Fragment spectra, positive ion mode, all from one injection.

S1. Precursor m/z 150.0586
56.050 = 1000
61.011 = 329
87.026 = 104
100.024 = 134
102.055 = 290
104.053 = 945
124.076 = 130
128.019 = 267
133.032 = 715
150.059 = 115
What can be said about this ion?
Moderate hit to Methionine, CSCCC(N)C(=O)O; C5H11NO2S as [M+H]+. The formula is firmer than the structure. (Organic acids and derivatives / Carboxylic acids and derivatives). Eluted at 21 s.
Assigned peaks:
m/z 56.050 C3H6N+ (loss of C2H6O2S)
m/z 61.011 C2H5S+ (loss of C3H7NO2)
m/z 87.026 C4H7S+ (loss of CH5NO2)
m/z 102.055 C4H8NO2+ (loss of CH4S)
m/z 104.053 C4H10NS+ (loss of CH2O2)
m/z 133.032 C5H9O2S+ (loss of NH3)
m/z 150.059 C5H12NO2S+ precursor

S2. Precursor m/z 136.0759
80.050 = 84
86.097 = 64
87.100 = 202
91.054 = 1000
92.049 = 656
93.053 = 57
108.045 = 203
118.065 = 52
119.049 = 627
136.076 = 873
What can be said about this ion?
Composition C8H10NO+; not identified further. May be an in-source fragment. Eluted at 22 s.
Assigned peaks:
m/z 80.050 C5H6N+ (loss of C3H4O)
m/z 91.054 C7H7+ (loss of CH3NO)
m/z 92.049 C6H6N+ (loss of C2H4O)
m/z 108.045 C6H6NO+ (loss of C2H4)
m/z 118.065 C8H8N+ (loss of H2O)
m/z 119.049 C8H7O+ (loss of NH3)
m/z 136.076 C8H10NO+ precursor

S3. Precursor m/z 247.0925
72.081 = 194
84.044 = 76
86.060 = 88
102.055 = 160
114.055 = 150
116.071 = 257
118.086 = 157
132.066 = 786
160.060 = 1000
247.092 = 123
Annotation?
Composition C9H15N2O6+; not identified further. Class: Carboxylic acids and derivatives. Eluted at 25 s.
Ranked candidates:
O=C(O)CN(CO)CCN(CC(=O)O)CC(=O)O as [M+H-H2O]+ (17%)
C=[N+](CCN(CC(=O)O)CC(=O)O)CC(=O)O as [M]+ (6%)
not listed (77%)
Assigned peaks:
m/z 72.081 C4H10N+ (loss of C5H5NO6)
m/z 84.044 C4H6NO+ (loss of C5H9NO5)
m/z 86.060 C4H8NO+ (loss of C5H7NO5)
m/z 102.055 C4H8NO2+ (loss of C5H7NO4)
m/z 114.055 C5H8NO2+ (loss of C4H7NO4)
m/z 116.071 C5H10NO2+ (loss of C4H5NO4)
m/z 118.086 C5H12NO2+ (loss of C4H3NO4)
m/z 132.066 C5H10NO3+ (loss of C4H5NO3)
m/z 160.060 C6H10NO4+ (loss of C3H5NO2)
m/z 247.092 C9H15N2O6+ precursor

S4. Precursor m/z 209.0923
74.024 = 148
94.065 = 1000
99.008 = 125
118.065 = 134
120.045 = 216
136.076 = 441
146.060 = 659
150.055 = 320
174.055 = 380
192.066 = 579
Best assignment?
[M+H]+, C10H12N2O3, c1ccc(C(=O)CC(N)C(=O)O)c(N)c1, Kynurenine [level 2]. Compound class: Organic oxygen compounds > Organooxygen compounds. Eluted at 30 s.
Assigned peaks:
m/z 74.024 C2H4NO2+ (loss of C8H9NO)
m/z 94.065 C6H8N+ (piece *c1ccccc1N)
m/z 99.008 C4H3O3+ (loss of C6H10N2)
m/z 118.065 C8H8N+ (loss of C2H5NO3)
m/z 120.045 C7H6NO+ (piece *C(=O)c1ccccc1N)
m/z 136.076 C8H10NO+ (piece *CC(=O)c1ccccc1N)
m/z 146.060 C9H8NO+ (loss of CH5NO2)
m/z 150.055 C8H8NO2+ (loss of C2H5NO)
m/z 174.055 C10H8NO2+ (loss of H2O + NH3)
m/z 192.066 C10H10NO3+ (loss of NH3)

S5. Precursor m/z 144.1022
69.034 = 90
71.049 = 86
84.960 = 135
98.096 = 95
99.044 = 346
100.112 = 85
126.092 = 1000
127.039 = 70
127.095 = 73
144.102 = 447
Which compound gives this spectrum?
Composition C7H14NO2+; not identified further. Eluted at 31 s.
Assigned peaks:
m/z 69.034 C4H5O+ (loss of C3H9NO)
m/z 71.049 C4H7O+ (loss of C3H7NO)
m/z 98.096 C6H12N+ (loss of CH2O2)
m/z 99.044 C5H7O2+ (loss of C2H7N)
m/z 100.112 C6H14N+ (loss of CO2)
m/z 126.092 C7H12NO+ (loss of H2O)
m/z 144.102 C7H14NO2+ precursor

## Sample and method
Organism: Homo sapiens
Instrument: Q Exactive
Study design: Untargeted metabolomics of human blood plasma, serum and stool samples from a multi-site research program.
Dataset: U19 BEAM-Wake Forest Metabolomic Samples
